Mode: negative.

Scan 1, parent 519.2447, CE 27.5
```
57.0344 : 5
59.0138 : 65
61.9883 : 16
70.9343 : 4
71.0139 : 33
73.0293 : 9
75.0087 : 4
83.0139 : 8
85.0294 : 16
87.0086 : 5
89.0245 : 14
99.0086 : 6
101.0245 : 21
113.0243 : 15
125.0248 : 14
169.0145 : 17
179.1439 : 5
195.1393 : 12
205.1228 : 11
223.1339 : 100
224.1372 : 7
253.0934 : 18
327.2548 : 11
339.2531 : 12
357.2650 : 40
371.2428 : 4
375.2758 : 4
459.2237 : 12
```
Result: Ion formula C24H39O12-; adduct and structure open.

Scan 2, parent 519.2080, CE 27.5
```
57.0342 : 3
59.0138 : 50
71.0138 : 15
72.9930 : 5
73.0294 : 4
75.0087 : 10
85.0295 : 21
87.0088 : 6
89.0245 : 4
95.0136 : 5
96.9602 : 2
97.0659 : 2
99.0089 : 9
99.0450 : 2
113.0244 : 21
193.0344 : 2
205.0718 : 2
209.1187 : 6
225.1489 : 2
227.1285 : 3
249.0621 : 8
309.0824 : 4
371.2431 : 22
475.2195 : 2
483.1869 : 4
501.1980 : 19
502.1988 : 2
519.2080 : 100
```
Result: Ion C23H35O13-, likely [M-H]- of C23H36O13; structure open.

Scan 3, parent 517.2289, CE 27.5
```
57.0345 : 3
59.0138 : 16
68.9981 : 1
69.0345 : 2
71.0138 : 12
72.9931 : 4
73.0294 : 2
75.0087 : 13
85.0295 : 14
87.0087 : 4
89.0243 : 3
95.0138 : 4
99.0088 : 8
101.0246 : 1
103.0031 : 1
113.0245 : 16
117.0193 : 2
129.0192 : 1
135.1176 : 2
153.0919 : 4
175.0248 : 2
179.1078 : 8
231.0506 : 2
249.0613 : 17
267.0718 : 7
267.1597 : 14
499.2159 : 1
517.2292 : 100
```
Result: Ion formula C24H37O12-; adduct and structure open.

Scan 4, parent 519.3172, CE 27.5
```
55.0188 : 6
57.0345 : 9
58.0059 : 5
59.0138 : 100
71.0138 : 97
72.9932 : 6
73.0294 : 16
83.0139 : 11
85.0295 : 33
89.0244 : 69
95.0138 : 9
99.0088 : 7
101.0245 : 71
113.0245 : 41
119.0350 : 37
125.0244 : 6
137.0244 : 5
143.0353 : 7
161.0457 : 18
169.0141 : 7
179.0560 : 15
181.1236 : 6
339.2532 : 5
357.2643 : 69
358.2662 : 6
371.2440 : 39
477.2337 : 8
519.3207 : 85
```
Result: Ion C26H47O10-, likely [M-H]- of C26H48O10; structure open.

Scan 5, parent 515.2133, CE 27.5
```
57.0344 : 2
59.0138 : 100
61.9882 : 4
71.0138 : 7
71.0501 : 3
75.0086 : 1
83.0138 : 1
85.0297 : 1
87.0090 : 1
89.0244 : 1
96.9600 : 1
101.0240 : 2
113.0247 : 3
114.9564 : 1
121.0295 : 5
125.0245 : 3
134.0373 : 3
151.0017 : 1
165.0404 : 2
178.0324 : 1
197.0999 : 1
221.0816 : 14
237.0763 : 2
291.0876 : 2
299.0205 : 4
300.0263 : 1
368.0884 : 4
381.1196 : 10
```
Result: Ion formula C24H35O12-; adduct and structure open.

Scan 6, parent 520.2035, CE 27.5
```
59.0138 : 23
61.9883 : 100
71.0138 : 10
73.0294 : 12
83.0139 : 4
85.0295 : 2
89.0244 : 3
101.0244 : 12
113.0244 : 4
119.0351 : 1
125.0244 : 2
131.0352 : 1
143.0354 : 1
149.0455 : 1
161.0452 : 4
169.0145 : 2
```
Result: Formula only (level 4): ion C22H34NO13-; adduct uncertain.

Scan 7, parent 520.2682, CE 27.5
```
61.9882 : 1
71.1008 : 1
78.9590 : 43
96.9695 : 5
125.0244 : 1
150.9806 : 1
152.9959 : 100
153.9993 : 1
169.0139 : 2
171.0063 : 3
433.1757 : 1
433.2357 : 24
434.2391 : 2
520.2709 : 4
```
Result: Ion C24H43NO9P-, likely [M-H]- of C24H44NO9P; structure open. Class: Glycerophospholipids.

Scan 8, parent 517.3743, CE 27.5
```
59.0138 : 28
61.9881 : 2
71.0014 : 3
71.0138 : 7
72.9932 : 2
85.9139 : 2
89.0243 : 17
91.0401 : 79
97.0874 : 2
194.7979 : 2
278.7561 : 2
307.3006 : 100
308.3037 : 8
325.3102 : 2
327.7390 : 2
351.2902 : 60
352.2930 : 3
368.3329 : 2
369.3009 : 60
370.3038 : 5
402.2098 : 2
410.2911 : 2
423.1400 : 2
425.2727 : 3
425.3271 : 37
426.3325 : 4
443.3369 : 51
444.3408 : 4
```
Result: Ion formula C28H53O8-; adduct and structure open. Class: Glycerolipids.

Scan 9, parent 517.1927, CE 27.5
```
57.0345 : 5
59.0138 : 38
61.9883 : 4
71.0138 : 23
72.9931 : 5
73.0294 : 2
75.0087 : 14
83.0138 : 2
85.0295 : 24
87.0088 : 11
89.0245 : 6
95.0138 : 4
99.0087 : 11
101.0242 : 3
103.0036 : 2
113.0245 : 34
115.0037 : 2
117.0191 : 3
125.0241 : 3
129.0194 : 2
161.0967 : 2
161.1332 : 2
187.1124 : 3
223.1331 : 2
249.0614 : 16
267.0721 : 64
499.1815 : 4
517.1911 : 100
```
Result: Ion formula C23H33O13-; adduct and structure open.

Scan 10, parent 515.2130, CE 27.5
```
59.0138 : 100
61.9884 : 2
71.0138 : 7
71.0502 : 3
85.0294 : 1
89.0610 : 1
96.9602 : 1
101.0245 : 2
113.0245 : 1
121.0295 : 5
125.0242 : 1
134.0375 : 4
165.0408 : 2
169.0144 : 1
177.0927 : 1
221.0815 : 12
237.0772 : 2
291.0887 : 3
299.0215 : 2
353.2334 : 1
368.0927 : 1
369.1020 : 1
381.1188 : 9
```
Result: Ion formula C24H35O12-; adduct and structure open.

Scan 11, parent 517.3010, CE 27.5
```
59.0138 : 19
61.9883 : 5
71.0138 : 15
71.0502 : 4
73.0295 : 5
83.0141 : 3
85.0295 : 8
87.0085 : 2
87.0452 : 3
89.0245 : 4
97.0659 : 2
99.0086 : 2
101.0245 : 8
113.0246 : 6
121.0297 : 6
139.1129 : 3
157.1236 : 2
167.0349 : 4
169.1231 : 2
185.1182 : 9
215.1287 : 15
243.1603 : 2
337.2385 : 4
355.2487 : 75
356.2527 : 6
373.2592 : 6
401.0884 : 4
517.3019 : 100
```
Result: Ion C26H45O10-, likely [M-H]- of C26H46O10; structure open.

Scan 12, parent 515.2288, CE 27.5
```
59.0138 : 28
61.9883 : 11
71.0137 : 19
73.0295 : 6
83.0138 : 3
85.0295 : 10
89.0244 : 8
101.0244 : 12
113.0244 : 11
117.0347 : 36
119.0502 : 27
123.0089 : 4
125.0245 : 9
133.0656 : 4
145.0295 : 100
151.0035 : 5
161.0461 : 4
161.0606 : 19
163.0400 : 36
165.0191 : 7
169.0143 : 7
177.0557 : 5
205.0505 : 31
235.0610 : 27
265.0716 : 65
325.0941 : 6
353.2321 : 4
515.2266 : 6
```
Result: Ion formula C28H35O9-; adduct and structure open.

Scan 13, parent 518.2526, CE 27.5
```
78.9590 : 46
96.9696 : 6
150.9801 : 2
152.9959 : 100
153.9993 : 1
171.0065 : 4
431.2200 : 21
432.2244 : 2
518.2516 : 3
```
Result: Lipid LPS 18:3 (C24H42NO9P, [M-H]-); chains and positions are not fixed.

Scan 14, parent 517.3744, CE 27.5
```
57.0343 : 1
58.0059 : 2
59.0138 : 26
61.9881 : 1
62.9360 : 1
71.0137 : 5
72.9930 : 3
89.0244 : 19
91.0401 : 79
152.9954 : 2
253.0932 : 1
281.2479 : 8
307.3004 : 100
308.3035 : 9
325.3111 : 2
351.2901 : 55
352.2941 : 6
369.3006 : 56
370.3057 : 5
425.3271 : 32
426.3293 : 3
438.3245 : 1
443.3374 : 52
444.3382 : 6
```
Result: Ion formula C28H53O8-; adduct and structure open. Class: Glycerolipids.

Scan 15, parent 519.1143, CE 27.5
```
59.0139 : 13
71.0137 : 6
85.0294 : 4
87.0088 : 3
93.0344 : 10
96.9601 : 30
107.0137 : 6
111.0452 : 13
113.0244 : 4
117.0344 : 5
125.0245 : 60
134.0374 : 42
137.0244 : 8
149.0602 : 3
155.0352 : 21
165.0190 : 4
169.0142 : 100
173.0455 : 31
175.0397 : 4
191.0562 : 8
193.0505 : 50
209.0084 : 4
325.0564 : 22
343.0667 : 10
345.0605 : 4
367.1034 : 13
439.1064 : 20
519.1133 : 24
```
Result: Ion formula C24H23O13-; adduct and structure open.

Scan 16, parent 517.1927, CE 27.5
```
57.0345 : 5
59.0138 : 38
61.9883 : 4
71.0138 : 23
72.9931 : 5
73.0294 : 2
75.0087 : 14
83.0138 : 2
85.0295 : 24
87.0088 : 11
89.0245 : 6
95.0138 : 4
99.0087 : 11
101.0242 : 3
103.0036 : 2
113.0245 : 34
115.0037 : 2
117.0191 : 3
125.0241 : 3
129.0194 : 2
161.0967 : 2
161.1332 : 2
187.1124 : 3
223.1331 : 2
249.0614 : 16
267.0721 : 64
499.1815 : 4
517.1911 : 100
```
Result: Ion formula C23H33O13-; adduct and structure open.

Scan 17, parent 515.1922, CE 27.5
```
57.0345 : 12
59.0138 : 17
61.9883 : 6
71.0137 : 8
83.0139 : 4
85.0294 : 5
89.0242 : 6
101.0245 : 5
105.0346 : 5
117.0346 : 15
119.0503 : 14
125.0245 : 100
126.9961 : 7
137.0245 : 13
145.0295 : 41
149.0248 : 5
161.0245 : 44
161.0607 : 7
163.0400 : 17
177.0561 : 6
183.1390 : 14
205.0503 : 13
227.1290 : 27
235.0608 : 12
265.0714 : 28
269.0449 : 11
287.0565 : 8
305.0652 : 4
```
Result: Ion C27H31O10-, likely [M-H]- of C27H32O10; structure open.

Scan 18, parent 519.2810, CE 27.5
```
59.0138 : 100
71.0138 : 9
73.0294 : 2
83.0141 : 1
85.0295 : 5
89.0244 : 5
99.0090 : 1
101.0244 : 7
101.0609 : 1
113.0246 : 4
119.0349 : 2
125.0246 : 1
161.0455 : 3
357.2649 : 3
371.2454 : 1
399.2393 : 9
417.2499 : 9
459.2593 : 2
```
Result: Best ion formula, uncertain: C25H43O11-.

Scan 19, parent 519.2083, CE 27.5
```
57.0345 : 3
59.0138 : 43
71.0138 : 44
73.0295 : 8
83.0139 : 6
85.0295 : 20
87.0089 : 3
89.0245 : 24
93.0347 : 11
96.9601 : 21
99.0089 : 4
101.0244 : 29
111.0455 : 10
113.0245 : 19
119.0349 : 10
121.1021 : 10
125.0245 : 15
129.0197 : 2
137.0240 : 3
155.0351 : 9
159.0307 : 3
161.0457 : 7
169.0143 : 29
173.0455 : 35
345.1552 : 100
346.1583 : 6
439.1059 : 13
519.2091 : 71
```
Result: Ion formula C23H35O13-; adduct and structure open.

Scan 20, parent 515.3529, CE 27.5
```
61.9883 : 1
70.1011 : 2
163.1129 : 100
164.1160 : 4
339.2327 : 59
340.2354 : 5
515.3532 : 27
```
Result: Ion C35H47O3-, likely [M-H]- of C35H48O3; structure open. Class: Benzene and substituted derivatives.

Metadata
Source given for the study: Calliandra haematocephala
Mass spectrometer: Q Exactive
Dataset: Reference metabolome of Calliandra haematocephala, several tissues, redundant spectra removed
